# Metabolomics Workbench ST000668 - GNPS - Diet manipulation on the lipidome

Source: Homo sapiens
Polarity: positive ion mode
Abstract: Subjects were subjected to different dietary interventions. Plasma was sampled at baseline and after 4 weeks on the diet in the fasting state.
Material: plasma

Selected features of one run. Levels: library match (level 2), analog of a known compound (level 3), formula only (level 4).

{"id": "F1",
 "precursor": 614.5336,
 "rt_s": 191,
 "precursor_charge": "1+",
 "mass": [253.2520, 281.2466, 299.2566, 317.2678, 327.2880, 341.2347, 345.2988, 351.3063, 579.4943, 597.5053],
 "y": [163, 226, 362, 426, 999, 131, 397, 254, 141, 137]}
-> Ion formula probably C36H72NO6+.
Fragment ions: 253.2520 C17H33O+ | 281.2466 C18H33O2+ | 299.2566 C18H35O3+ | 317.2678 C18H37O4+ | 327.2880 C20H39O3+ | 345.2988 C20H41O4+ | 579.4943 C36H67O5+ (H2O + NH3 lost) | 597.5053 C36H69O6+ (NH3 lost)

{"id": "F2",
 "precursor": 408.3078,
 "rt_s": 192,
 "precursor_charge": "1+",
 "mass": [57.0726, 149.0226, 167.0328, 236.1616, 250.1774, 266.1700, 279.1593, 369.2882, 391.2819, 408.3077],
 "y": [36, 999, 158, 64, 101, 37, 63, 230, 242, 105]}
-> The ion is C24H42NO4+.
Fragment ions: 149.0226 C8H5O3+ | 167.0328 C8H7O4+ | 279.1593 C16H23O4+ | 391.2819 C24H39O4+ (NH3 lost) | 408.3077 precursor

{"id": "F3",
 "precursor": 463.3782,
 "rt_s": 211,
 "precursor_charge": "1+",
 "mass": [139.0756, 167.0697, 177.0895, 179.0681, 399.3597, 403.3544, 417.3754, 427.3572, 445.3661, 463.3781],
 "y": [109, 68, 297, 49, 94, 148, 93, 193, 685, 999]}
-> C29H51O4+; most likely C29H50O4 as [M+H]+. No structure assigned.
Fragment ions: 139.0756 C8H11O2+ | 167.0697 C9H11O3+ | 177.0895 C11H13O2+ | 399.3597 C28H47O+ (CH2O2 + H2O lost) | 403.3544 C27H47O2+ (C2H4O2 lost) | 427.3572 C29H47O2+ (2 H2O lost) | 445.3661 C29H49O3+ (H2O lost) | 463.3781 precursor
Possible structures for C29H50O4 [M+H]+ (probability): CC1=C(C)C(=O)C2(CCC(C)(O)CCCC(C)CCCC(C)CCCC(C)C)OC2(C)C1=O (12%) | Alpha-Tocospiro A, CC(=O)C1(O)C(C)=C(C)C(=O)C12CCC(C)(CCCC(C)CCCC(C)CCCC(C)C)O2 (11%) | CC1=C(CCC(C)(O)CCCC(C)CCCC(C)CCCC(C)C)C(=O)C2(C)OC2(C)C1=O (11%) | CC(=O)C12OC(C)(CCCC(C)CCCC(C)CCCC(C)C)CCC1(O)C(=O)C(C)=C2C (5%) | CC1=C2CCC(C)(CCCC(C)CCCC(C)CCCC(C)C)OC23OC3(C)C(C)(O)C1=O (3%) | not listed (58%)

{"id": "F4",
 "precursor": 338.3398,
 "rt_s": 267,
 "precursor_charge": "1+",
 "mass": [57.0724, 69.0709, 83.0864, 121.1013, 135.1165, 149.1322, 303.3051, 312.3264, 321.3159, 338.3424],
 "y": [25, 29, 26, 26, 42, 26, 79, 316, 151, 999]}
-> C22H44NO+; most likely C22H43NO as [M+H]+. No structure assigned. Likely class: Fatty Acyls.
Fragment ions: 121.1013 C9H13+ | 135.1165 C10H15+ | 149.1322 C11H17+ | 303.3051 C22H39+ (H2O + NH3 lost) | 312.3264 C20H42NO+ (C2H2 lost) | 321.3159 C22H41O+ (NH3 lost) | 338.3424 precursor

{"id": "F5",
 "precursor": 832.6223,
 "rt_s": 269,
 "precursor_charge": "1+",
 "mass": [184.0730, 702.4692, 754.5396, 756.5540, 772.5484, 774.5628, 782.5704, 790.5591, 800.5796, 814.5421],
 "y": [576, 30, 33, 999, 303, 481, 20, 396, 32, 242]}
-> Formula only (level 4): ion C49H87NO7P+; adduct uncertain.
Fragment ions: 184.0730 C5H15NO4P+

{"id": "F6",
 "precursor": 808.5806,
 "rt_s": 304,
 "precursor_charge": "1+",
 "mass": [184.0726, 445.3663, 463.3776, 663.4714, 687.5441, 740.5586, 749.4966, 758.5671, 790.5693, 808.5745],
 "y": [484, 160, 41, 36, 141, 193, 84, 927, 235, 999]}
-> [M+H]+ of PC 38:5, C46H82NO8P (rule-based lipid annotation).
Fragment ions: 184.0726 C5H15NO4P+ | 445.3663 C29H49O3+ | 463.3776 C29H51O4+ | 687.5441 C43H76O4P+ | 740.5586 C42H79NO7P+ (C4H4O lost) | 758.5671 C42H81NO8P+ (C4H2 lost) | 790.5693 C46H81NO7P+ (H2O lost) | 808.5745 precursor

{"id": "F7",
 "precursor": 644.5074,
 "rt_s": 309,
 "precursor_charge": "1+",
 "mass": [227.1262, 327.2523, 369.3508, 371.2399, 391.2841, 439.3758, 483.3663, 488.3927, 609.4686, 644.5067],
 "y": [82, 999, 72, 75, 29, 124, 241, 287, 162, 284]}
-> The ion is C36H70NO8+.
Fragment ions: 227.1262 C12H19O4+ | 327.2523 C19H35O4+ | 371.2399 C20H35O6+ | 439.3758 C27H51O4+ | 483.3663 C28H51O6+ | 488.3927 C27H54NO6+ | 609.4686 C36H65O7+ (H2O + NH3 lost) | 644.5067 precursor

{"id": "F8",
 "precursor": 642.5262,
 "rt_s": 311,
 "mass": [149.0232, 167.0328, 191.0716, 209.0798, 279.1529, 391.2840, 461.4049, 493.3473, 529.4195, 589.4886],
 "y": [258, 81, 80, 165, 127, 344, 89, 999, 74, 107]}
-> Unknown.

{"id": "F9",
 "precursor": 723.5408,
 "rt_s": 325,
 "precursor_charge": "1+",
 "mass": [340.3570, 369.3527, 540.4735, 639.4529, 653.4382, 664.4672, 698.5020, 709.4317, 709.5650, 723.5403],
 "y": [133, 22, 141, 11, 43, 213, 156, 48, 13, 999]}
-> Lipid SM 34:2;O2 (C39H77N2O6P, [M+Na]+); chains and positions are not fixed.
Fragment ions: 340.3570 C22H46NO+ | 369.3527 C27H45+ | 664.4672 C36H68NNaO6P+ (C3H9N lost) | 723.5403 precursor

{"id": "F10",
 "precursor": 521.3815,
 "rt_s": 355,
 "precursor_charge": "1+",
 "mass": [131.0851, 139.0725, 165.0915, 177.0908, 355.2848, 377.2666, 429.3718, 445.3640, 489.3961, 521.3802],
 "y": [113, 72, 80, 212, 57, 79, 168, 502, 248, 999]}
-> Ion formula probably C29H54NaO6+.
Fragment ions: 131.0851 C10H11+ | 139.0725 C6H12NaO2+ | 165.0915 C10H13O2+ | 177.0908 C11H13O2+ | 355.2848 C21H39O4+ | 377.2666 C21H38NaO4+ | 521.3802 precursor

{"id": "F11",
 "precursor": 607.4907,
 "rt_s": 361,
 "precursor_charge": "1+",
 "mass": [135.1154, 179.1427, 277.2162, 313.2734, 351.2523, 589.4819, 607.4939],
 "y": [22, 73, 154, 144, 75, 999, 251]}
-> The ion is C37H67O6+. Likely class: Glycerolipids.
Fragment ions: 179.1427 C12H19O+ | 277.2162 C18H29O2+ | 313.2734 C19H37O3+ | 351.2523 C21H35O4+ | 589.4819 C37H65O5+ (H2O lost) | 607.4939 precursor

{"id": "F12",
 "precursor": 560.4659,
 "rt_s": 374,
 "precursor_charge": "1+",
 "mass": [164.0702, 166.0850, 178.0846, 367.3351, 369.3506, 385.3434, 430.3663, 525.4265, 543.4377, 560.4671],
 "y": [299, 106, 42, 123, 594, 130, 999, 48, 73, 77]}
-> Ion formula probably C35H62NO4+.
Fragment ions: 164.0702 C9H10NO2+ | 166.0850 C9H12NO2+ | 367.3351 C27H43+ | 369.3506 C27H45+ | 385.3434 C27H45O+ | 430.3663 C28H48NO2+ | 525.4265 C35H57O3+ (H2O + NH3 lost) | 543.4377 C35H59O4+ (NH3 lost) | 560.4671 precursor

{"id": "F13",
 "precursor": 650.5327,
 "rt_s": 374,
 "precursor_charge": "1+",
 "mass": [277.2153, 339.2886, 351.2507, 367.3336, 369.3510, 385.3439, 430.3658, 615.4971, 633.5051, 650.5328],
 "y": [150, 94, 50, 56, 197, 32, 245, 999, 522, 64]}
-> The ion is best explained as C39H72NO6+.
Fragment ions: 277.2153 C18H29O2+ | 339.2886 C21H39O3+ | 351.2507 C21H35O4+ | 369.3510 C27H45+ | 430.3658 C28H48NO2+ | 615.4971 C39H67O5+ (H2O + NH3 lost) | 633.5051 C39H69O6+ (NH3 lost) | 650.5328 precursor

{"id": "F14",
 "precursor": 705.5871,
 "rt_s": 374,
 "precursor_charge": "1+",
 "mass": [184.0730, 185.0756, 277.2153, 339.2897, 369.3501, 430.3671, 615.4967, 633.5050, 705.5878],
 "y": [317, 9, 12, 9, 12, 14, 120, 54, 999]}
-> [M+H]+ of SM 34:0;O2, C39H81N2O6P (rule-based lipid annotation). Sum composition; the individual chains are not resolved.
Fragment ions: 184.0730 C5H15NO4P+ | 705.5878 precursor

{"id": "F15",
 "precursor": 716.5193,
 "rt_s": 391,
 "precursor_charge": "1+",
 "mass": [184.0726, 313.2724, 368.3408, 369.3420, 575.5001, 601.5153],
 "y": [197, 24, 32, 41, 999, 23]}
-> The ion is C39H75NO8P+. Likely class: Glycerophospholipids.
Fragment ions: 184.0726 C5H15NO4P+ | 575.5001 C37H67O4+

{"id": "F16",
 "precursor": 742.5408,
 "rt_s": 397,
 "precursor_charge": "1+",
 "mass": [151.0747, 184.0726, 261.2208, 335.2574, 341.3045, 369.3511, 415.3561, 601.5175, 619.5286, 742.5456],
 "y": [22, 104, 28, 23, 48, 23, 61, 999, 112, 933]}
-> The ion is best explained as C41H77NO8P+.
Fragment ions: 184.0726 C5H15NO4P+ | 341.3045 C21H41O3+ | 415.3561 C28H47O2+ | 601.5175 C39H69O4+ | 619.5286 C39H71O5+

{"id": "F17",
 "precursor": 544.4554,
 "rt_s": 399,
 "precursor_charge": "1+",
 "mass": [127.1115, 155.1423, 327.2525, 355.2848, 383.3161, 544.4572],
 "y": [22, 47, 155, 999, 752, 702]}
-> C31H62NO6+; most likely C31H58O6 as [M+NH4]+. No structure assigned. Likely class: Glycerolipids.
Fragment ions: 155.1423 C10H19O+ | 327.2525 C19H35O4+ | 355.2848 C21H39O4+ | 383.3161 C23H43O4+ | 544.4572 precursor

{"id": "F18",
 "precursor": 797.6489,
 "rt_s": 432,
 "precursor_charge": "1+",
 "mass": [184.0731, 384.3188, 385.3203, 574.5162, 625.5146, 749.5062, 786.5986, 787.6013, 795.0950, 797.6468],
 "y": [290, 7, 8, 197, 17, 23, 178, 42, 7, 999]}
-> The ion is C46H90N2O6P+. Likely class: Sphingolipids.
Fragment ions: 184.0731 C5H15NO4P+ | 574.5162 C37H68NO3+ | 797.6468 precursor

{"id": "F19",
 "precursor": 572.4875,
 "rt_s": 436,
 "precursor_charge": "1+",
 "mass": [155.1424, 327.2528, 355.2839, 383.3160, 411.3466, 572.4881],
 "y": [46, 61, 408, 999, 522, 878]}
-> triacylglycerol; TG 30:0; C33H62O6; [M+NH4]+.
Fragment ions: 155.1424 C10H19O+ | 327.2528 C19H35O4+ | 355.2839 C21H39O4+ | 383.3160 C23H43O4+ | 411.3466 C25H47O4+ | 572.4881 precursor

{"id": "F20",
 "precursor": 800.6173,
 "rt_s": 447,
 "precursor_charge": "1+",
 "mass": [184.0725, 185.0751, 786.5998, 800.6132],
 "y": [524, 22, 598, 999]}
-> The ion is C45H87NO8P+. Likely class: Glycerophospholipids.
Fragment ions: 184.0725 C5H15NO4P+ | 786.5998 C44H85NO8P+ (CH2 lost) | 800.6132 precursor

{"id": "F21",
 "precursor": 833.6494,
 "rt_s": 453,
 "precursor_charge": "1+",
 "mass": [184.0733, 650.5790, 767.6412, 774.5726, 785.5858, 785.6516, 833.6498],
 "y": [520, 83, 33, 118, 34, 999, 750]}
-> Lipid SM 42:3;O2 (C47H91N2O6P, [M+Na]+); chains and positions are not fixed.
Fragment ions: 774.5726 C44H82NNaO6P+ (C3H9N lost) | 833.6498 precursor

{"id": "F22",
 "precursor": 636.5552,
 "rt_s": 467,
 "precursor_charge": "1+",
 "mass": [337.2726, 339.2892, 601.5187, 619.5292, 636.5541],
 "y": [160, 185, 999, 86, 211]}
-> The ion is C39H74NO5+. Likely class: Glycerolipids.
Fragment ions: 337.2726 C21H37O3+ | 339.2892 C21H39O3+ | 601.5187 C39H69O4+ (H2O + NH3 lost) | 619.5292 C39H71O5+ (NH3 lost) | 636.5541 precursor

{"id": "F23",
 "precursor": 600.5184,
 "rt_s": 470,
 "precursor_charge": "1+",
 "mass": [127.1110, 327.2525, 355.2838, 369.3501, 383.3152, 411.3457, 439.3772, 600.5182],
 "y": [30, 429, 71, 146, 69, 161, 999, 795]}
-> Lipid: TG 32:0 (C35H66O6, [M+NH4]+).
Fragment ions: 327.2525 C19H35O4+ | 355.2838 C21H39O4+ | 383.3152 C23H43O4+ | 411.3457 C25H47O4+ | 439.3772 C27H51O4+ | 600.5182 precursor

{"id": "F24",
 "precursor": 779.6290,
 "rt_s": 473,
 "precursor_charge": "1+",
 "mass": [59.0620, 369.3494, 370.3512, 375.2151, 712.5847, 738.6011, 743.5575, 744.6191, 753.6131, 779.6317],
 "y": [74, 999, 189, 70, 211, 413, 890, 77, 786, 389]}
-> The ion is C49H83N2O5+. This ion alone may not settle the call.
Fragment ions: 369.3494 C27H45+ | 375.2151 C22H31O5+ | 712.5847 C45H78NO5+ (C4H5N lost) | 738.6011 C47H80NO5+ (C2H3N lost) | 753.6131 C47H81N2O5+ (C2H2 lost) | 779.6317 precursor

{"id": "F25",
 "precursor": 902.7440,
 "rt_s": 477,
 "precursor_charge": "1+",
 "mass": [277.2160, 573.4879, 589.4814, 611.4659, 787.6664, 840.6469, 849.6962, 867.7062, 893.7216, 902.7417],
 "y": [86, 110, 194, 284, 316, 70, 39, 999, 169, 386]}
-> The ion is C55H100NO8+. Likely class: Glycerolipids.
Fragment ions: 277.2160 C18H29O2+ | 573.4879 C37H65O4+ | 589.4814 C37H65O5+ | 787.6664 C49H89NO6+• | 867.7062 C55H95O7+ (H2O + NH3 lost) | 902.7417 precursor

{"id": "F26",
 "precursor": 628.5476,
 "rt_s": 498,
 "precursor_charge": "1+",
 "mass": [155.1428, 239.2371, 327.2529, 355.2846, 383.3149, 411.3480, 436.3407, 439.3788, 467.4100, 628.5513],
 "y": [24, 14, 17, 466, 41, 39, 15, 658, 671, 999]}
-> Lipid: TG 34:0 (C37H70O6, [M+NH4]+).
Fragment ions: 355.2846 C21H39O4+ | 383.3149 C23H43O4+ | 411.3480 C25H47O4+ | 439.3788 C27H51O4+ | 467.4100 C29H55O4+

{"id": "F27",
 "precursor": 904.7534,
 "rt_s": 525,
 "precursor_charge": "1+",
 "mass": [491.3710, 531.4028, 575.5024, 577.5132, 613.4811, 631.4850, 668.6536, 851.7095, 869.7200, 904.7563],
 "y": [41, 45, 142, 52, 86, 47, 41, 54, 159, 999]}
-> The ion is C55H102NO8+. Likely class: Glycerolipids.
Fragment ions: 491.3710 C30H51O5+ | 531.4028 C33H55O5+ | 575.5024 C37H67O4+ | 668.6536 C42H86NO4+ | 851.7095 C55H95O6+ (2 H2O + NH3 lost) | 869.7200 C55H97O7+ (H2O + NH3 lost) | 904.7563 precursor

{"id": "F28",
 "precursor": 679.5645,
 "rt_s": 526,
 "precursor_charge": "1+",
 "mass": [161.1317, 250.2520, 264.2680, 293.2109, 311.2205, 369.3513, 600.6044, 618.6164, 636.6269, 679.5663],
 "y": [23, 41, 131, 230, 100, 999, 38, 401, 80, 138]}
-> The ion is C45H75O4+.
Fragment ions: 293.2109 C18H29O3+ | 311.2205 C18H31O4+ | 369.3513 C27H45+ | 679.5663 precursor

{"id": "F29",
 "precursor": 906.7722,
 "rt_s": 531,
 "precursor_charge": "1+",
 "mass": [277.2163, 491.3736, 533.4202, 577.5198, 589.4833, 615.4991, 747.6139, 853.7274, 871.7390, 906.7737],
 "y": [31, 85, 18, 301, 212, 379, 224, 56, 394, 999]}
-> Level 3: C55H100O8 | [M+NH4]+ | TG 52:3;O2 or isomer. Only the total of carbons and double bonds is known.
Fragment ions: 277.2163 C18H29O2+ | 491.3736 C30H51O5+ | 533.4202 C33H57O5+ | 589.4833 C37H65O5+ | 747.6139 C46H83O7+ | 871.7390 C55H99O7+ (H2O + NH3 lost) | 906.7737 precursor

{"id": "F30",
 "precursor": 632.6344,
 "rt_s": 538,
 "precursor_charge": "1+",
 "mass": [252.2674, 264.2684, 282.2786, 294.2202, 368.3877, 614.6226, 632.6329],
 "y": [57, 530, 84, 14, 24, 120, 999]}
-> The ion is C42H82NO2+.
Fragment ions: 252.2674 C17H34N+ | 264.2684 C18H34N+ | 282.2786 C18H36NO+ | 368.3877 C24H50NO+ | 614.6226 C42H80NO+ (H2O lost) | 632.6329 precursor

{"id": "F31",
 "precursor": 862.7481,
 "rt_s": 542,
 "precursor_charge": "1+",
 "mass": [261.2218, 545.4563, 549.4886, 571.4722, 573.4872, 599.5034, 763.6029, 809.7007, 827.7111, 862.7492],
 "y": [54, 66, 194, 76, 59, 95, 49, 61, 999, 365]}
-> C53H100NO7+; most likely C53H96O7 as [M+NH4]+. No structure assigned.
Fragment ions: 261.2218 C18H29O+ | 545.4563 C35H61O4+ | 549.4886 C35H65O4+ | 573.4872 C37H65O4+ | 809.7007 C53H93O5+ (2 H2O + NH3 lost) | 827.7111 C53H95O6+ (H2O + NH3 lost) | 862.7492 precursor

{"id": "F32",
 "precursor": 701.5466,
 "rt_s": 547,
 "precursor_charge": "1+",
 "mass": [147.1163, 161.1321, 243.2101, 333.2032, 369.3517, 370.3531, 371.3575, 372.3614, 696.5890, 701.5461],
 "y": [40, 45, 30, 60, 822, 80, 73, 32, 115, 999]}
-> C45H74NaO4+; most likely C45H74O4 as [M+Na]+. No structure assigned. This ion alone may not settle the call.
Fragment ions: 147.1163 C11H15+ | 161.1321 C12H17+ | 369.3517 C27H45+ | 701.5461 precursor

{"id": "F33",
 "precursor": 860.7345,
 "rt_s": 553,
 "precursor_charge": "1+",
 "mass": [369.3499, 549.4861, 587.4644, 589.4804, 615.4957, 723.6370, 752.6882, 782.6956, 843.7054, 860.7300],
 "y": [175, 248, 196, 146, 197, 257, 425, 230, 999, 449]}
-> The ion is C53H98NO7+. Likely class: Glycerolipids.
Fragment ions: 369.3499 C27H45+ | 549.4861 C35H65O4+ | 587.4644 C37H63O5+ | 589.4804 C37H65O5+ | 615.4957 C39H67O5+ | 752.6882 C50H90NO3+ | 843.7054 C53H95O7+ (NH3 lost) | 860.7300 precursor

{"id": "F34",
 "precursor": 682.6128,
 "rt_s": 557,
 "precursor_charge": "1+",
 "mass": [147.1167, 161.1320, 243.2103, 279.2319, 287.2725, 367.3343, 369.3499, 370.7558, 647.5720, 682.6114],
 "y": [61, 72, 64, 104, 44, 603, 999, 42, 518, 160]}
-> The ion is C45H80NO3+. Likely class: Steroids and steroid derivatives.
Fragment ions: 147.1167 C11H15+ | 161.1320 C12H17+ | 243.2103 C18H27+ | 279.2319 C18H31O2+ | 287.2725 C21H35+ | 367.3343 C27H43+ | 369.3499 C27H45+ | 647.5720 C45H75O2+ (H2O + NH3 lost) | 682.6114 precursor

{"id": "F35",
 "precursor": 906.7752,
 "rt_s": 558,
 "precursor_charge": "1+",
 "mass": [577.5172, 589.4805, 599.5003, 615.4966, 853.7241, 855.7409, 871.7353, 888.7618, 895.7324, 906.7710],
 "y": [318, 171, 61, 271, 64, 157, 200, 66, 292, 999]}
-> The ion is C55H104NO8+. Likely class: Glycerolipids.
Fragment ions: 577.5172 C37H69O4+ | 589.4805 C37H65O5+ | 853.7241 C55H97O6+ (2 H2O + NH3 lost) | 871.7353 C55H99O7+ (H2O + NH3 lost) | 888.7618 C55H102NO7+ (H2O lost) | 906.7710 precursor

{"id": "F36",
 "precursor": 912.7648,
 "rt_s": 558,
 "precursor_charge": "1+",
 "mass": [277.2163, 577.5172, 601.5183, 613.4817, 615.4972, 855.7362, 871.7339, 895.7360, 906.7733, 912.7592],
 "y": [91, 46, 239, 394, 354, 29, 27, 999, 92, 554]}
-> The ion is C57H102NO7+. Likely class: Glycerolipids.
Fragment ions: 277.2163 C18H29O2+ | 577.5172 C37H69O4+ | 601.5183 C39H69O4+ | 613.4817 C39H65O5+ | 615.4972 C39H67O5+ | 895.7360 C57H99O7+ (NH3 lost) | 912.7592 precursor

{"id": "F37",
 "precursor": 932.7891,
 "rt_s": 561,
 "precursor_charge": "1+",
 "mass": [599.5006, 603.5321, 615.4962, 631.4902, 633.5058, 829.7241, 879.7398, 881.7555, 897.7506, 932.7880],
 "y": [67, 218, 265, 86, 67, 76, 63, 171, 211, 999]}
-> The ion is C57H106NO8+. Likely class: Glycerolipids.
Fragment ions: 599.5006 C39H67O4+ | 603.5321 C39H71O4+ | 615.4962 C39H67O5+ | 631.4902 C39H67O6+ | 633.5058 C39H69O6+ | 829.7241 C53H97O6+ | 879.7398 C57H99O6+ (2 H2O + NH3 lost) | 897.7506 C57H101O7+ (H2O + NH3 lost) | 932.7880 precursor

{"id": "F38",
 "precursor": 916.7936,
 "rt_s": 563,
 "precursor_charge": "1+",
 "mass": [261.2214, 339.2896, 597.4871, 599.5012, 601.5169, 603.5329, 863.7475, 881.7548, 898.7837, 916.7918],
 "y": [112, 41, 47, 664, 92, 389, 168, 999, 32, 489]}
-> Ion formula probably C57H106NO7+.
Fragment ions: 261.2214 C18H29O+ | 339.2896 C21H39O3+ | 599.5012 C39H67O4+ | 601.5169 C39H69O4+ | 603.5329 C39H71O4+ | 863.7475 C57H99O5+ (2 H2O + NH3 lost) | 881.7548 C57H101O6+ (H2O + NH3 lost) | 916.7918 precursor
